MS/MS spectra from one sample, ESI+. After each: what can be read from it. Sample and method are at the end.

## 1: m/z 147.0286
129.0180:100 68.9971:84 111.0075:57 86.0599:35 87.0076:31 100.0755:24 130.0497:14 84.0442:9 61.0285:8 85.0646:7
Main product ions: 129.0180 C5H5O4+, 68.9971 C3HO2+. Ion formula C5H7O5+; adduct and structure open. May be an in-source fragment. Estimated probability 1.00. RT 1.8 min.

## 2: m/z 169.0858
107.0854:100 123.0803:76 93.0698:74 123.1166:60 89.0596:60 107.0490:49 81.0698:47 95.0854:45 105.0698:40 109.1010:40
Assigned ions: 123.0803 C8H11O+, 107.0854 C8H11+. Ion C9H13O3+, likely [M+H]+ of C9H12O3; structure open. Estimated probability 0.74. RT 1.8 min.

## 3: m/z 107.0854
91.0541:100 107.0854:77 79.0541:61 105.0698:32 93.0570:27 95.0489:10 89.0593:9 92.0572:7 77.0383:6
Assigned ions: 91.0541 C7H7+, 79.0541 C6H7+, 77.0383 C6H5+. Ion formula C8H11+; adduct and structure open. Estimated probability 1.00. RT 1.8 min.
Ranked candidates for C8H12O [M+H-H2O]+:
- 7% 2,5-dimethylcyclohexa-2,4-dien-1-ol, CC1=CC=C(C)C(O)C1
- 6% 1,5-dimethylcyclohexa-2,4-dien-1-ol, CC1=CC=CC(C)(O)C1
- 5% 1,4-dimethylcyclohexa-2,4-dien-1-ol, CC1=CCC(C)(O)C=C1
- 82% other

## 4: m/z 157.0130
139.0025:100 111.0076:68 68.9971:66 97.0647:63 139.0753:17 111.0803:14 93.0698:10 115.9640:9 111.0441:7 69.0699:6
Main product ions: 111.0076 C5H3O3+, 68.9971 C3HO2+. Ion formula C6H5O5+; adduct and structure open. May be an in-source fragment. Estimated probability 1.00. RT 1.8 min.

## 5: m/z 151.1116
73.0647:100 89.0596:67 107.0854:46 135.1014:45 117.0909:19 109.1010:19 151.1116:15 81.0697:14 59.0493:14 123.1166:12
Assigned ions: 109.1010 C8H13+, 107.0854 C8H11+, 73.0647 C4H9O+. Ion formula C10H15O+; adduct and structure open. Estimated probability 1.00. RT 1.8 min.

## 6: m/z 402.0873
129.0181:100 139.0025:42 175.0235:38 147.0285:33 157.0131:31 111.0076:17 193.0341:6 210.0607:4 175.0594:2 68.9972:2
Assigned ions: 175.0235 C6H7O6+, 129.0181 C5H5O4+. Ion formula C12H20NO14+; adduct and structure open. Likely class: Carboxylic acids and derivatives. Estimated probability 0.98. RT 1.8 min.

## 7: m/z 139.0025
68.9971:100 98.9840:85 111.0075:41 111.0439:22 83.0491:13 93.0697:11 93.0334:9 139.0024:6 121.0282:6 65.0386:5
Fragment formulas: 111.0075 C5H3O3+, 68.9971 C3HO2+. Ion formula C6H3O4+; adduct and structure open. Estimated probability 0.93. RT 1.9 min.

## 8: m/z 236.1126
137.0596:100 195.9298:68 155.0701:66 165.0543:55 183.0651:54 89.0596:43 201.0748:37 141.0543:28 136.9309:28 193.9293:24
Peaks explained: 155.0701 C8H11O3+, 137.0596 C8H9O2+. Ion C9H18NO6+, likely [M+NH4]+ of C9H14O6; structure open. Estimated probability 0.98. RT 1.9 min.

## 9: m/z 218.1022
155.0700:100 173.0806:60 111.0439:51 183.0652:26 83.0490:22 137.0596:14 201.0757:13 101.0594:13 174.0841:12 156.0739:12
Fragments: 183.0652 C9H11O4+, 173.0806 C8H13O4+, 155.0700 C8H11O3+, 111.0439 C6H7O2+. Ion formula C9H16NO5+; adduct and structure open. Estimated probability 0.99. RT 2.0 min.

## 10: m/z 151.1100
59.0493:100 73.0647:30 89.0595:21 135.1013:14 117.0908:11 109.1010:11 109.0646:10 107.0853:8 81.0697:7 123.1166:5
Fragment formulas: 109.1010 C8H13+, 73.0647 C4H9O+, 59.0493 C3H7O+. Ion formula C10H15O+; adduct and structure open. Estimated probability 0.92. RT 2.0 min.

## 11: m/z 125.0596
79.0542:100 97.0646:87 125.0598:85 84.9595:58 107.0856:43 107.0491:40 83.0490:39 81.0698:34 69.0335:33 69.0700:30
Fragments: 107.0491 C7H7O+, 97.0646 C6H9O+, 79.0542 C6H7+. Ion formula C7H9O2+; adduct and structure open. Estimated probability 0.96. RT 2.1 min.

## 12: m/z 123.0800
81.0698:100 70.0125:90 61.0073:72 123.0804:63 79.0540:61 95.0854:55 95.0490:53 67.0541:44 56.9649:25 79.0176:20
Assigned ions: 81.0698 C6H9+, 79.0540 C6H7+. Ion C8H11O+, likely [M+H]+ of C8H10O; structure open. Estimated probability 0.96. RT 2.1 min.
Ranked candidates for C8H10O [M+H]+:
- 5% 1-Phenylethanol, CC(O)c1ccccc1
- 5% 2-Methylbenzyl alcohol, Cc1ccccc1CO
- 4% 3-methylbenzyl alcohol, Cc1cccc(CO)c1
- 86% other

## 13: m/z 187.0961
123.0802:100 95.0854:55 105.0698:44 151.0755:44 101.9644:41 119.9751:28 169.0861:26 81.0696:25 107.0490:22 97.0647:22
Peaks explained: 123.0802 C8H11O+, 105.0698 C8H9+, 95.0854 C7H11+. Ion formula C9H15O4+; adduct and structure open. Estimated probability 1.00. RT 2.2 min.

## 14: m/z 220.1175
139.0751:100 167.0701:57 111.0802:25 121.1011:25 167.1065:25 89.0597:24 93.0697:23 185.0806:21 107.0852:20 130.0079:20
Assigned ions: 185.0806 C9H13O4+, 167.0701 C9H11O3+, 139.0751 C8H11O2+, 111.0802 C7H11O+, 93.0697 C7H9+, 89.0597 C4H9O2+. Ion C9H18NO5+, likely [M+NH4]+ of C9H14O5; structure open. Estimated probability 0.93. RT 2.3 min.

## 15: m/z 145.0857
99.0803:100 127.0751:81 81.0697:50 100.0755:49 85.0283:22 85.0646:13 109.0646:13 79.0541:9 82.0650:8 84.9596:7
Assigned ions: 127.0751 C7H11O2+, 99.0803 C6H11O+, 81.0697 C6H9+. Ion C7H13O3+, likely [M+H]+ of C7H12O3; structure open. Estimated probability 0.96. RT 2.4 min.

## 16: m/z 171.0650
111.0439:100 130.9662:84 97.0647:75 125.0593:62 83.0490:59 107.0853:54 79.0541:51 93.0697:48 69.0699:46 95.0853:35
Fragment formulas: 125.0593 C7H9O2+, 111.0439 C6H7O2+, 97.0647 C6H9O+, 93.0697 C7H9+, 83.0490 C5H7O+, 79.0541 C6H7+. Ion C8H11O4+, likely [M+H]+ of C8H10O4; structure open. Estimated probability 0.95. RT 2.5 min.

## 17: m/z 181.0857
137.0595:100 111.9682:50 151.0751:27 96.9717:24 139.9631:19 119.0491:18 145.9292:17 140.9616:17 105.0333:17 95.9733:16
Fragments: 151.0751 C9H11O2+, 137.0595 C8H9O2+. Ion formula C10H13O3+; adduct and structure open. Estimated probability 1.00. RT 2.5 min.
Ranked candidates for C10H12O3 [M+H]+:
- 11% Coniferyl alcohol, COc1cc(C=CCO)ccc1O
- 89% other

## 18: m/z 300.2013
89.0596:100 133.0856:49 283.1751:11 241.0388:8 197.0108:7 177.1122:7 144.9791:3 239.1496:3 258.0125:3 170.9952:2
Peaks explained: 283.1751 C12H27O7+, 133.0856 C6H13O3+, 89.0596 C4H9O2+. Best structure, with high confidence: Hexaethylene glycol, OCCOCCOCCOCCOCCOCCO (C12H26O7, [M+NH4]+). Likely class: Organooxygen compounds. Estimated probability 0.92. RT 2.5 min.
Ranked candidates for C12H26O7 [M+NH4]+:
- 92% Hexaethylene glycol, OCCOCCOCCOCCOCCOCCO
- 8% other

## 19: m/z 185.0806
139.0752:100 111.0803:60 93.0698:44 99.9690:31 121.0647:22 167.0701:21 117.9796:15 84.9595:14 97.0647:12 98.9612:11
Ion formula C9H13O4+; adduct and structure open. Another ion of the same compound would help confirm this. Estimated probability 0.98. RT 2.5 min.

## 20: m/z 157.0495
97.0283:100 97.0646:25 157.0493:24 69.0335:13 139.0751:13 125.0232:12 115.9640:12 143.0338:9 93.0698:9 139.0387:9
Fragments: 97.0283 C5H5O2+, 69.0335 C4H5O+. Ion formula C7H9O4+; adduct and structure open. May be an in-source fragment. Estimated probability 1.00. RT 2.5 min.

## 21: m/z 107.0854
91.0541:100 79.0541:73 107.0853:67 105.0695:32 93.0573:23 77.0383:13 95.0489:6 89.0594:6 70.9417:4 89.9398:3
Fragment formulas: 91.0541 C7H7+, 79.0541 C6H7+, 77.0383 C6H5+. Ion formula C8H11+; adduct and structure open. Estimated probability 1.00. RT 2.6 min.
Ranked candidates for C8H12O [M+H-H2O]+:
- 7% 2,5-dimethylcyclohexa-2,4-dien-1-ol, CC1=CC=C(C)C(O)C1
- 6% 1,5-dimethylcyclohexa-2,4-dien-1-ol, CC1=CC=CC(C)(O)C1
- 5% 1,4-dimethylcyclohexa-2,4-dien-1-ol, CC1=CCC(C)(O)C=C1
- 82% other

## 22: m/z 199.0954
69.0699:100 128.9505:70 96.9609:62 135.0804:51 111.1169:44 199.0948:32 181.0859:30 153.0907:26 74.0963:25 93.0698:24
Main product ions: 135.0804 C9H11O+, 69.0699 C5H9+. Ion formula C10H15O4+; adduct and structure open. Estimated probability 0.93. RT 2.6 min.

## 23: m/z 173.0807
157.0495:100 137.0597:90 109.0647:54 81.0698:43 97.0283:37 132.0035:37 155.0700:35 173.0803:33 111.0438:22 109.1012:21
Main product ions: 157.0495 C7H9O4+, 155.0700 C8H11O3+, 137.0597 C8H9O2+, 109.0647 C7H9O+, 97.0283 C5H5O2+, 81.0698 C6H9+. Ion formula C8H13O4+; adduct and structure open. Estimated probability 0.97. RT 2.6 min.

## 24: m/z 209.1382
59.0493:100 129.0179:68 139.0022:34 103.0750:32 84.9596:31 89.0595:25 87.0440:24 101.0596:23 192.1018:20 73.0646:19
Ion C9H21O5+, likely [M+H]+ of C9H20O5; structure open. Estimated probability 0.98. RT 2.7 min.
Ranked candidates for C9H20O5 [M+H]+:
- 30% COCCOCCOCCOCCO
- 70% other

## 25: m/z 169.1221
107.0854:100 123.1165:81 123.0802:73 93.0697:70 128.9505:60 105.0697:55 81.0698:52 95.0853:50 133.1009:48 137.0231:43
Fragment formulas: 123.1165 C9H15+, 107.0854 C8H11+. Ion C10H17O2+, likely [M+H]+ of C10H16O2; structure open. Estimated probability 0.92. RT 2.7 min.

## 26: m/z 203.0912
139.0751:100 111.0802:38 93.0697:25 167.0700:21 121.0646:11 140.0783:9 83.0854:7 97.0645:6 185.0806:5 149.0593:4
Peaks explained: 139.0751 C8H11O2+, 111.0802 C7H11O+, 93.0697 C7H9+. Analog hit: Azelaic acid | O=C(O)CCCCCCCC(=O)O | [M+H]+ | delta +13.9793 | +O -H2. Ion C9H15O5+, neutral C9H14O5. Treat the relationship as a lead only. RT 2.7 min.

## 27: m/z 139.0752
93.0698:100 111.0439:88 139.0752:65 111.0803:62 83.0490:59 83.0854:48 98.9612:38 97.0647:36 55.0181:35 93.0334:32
Assigned ions: 111.0803 C7H11O+, 111.0439 C6H7O2+, 93.0698 C7H9+. Ion formula C8H11O2+; adduct and structure open. Estimated probability 1.00. RT 2.7 min.

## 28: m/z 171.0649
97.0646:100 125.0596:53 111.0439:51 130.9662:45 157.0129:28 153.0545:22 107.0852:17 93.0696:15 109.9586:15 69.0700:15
Fragments: 125.0596 C7H9O2+, 97.0646 C6H9O+. Ion C8H11O4+, likely [M+H]+ of C8H10O4; structure open. Estimated probability 0.95. RT 3.0 min.

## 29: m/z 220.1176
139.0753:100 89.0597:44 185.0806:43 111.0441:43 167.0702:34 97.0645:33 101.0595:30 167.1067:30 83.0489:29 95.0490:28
Fragment formulas: 185.0806 C9H13O4+, 167.0702 C9H11O3+, 139.0753 C8H11O2+, 111.0441 C6H7O2+, 97.0645 C6H9O+, 89.0597 C4H9O2+. Ion C9H18NO5+, likely [M+NH4]+ of C9H14O5; structure open. Estimated probability 0.90. RT 3.1 min.

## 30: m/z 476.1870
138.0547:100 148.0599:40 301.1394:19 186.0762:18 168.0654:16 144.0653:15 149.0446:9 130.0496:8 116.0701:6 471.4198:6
Fragments: 301.1394 C13H21N2O6+, 148.0599 C5H10NO4+, 138.0547 C7H8NO2+. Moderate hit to (anNAM)-Ae, CC(=O)NC1C2OCC(O2)C(O)C1OC(C)C(=O)NC(C)C(=O)NC(CCC(=O)O)C(=O)O; C19H29N3O11 as [M+H]+. The formula is firmer than the structure. Compound class: Organic acids and derivatives > Carboxylic acids and derivatives. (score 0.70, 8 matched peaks). RT 3.1 min.

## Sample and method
Organisms in the study include: Bacteria, Fungi
Acquired on: Q Exactive Plus
Study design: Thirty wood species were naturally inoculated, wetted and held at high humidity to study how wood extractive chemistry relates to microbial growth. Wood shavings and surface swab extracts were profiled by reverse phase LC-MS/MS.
Material: wood shavings extract
Method: reverse phase LC-MS/MS, Q Exactive Plus
Extract: 50% methanol soak
Project: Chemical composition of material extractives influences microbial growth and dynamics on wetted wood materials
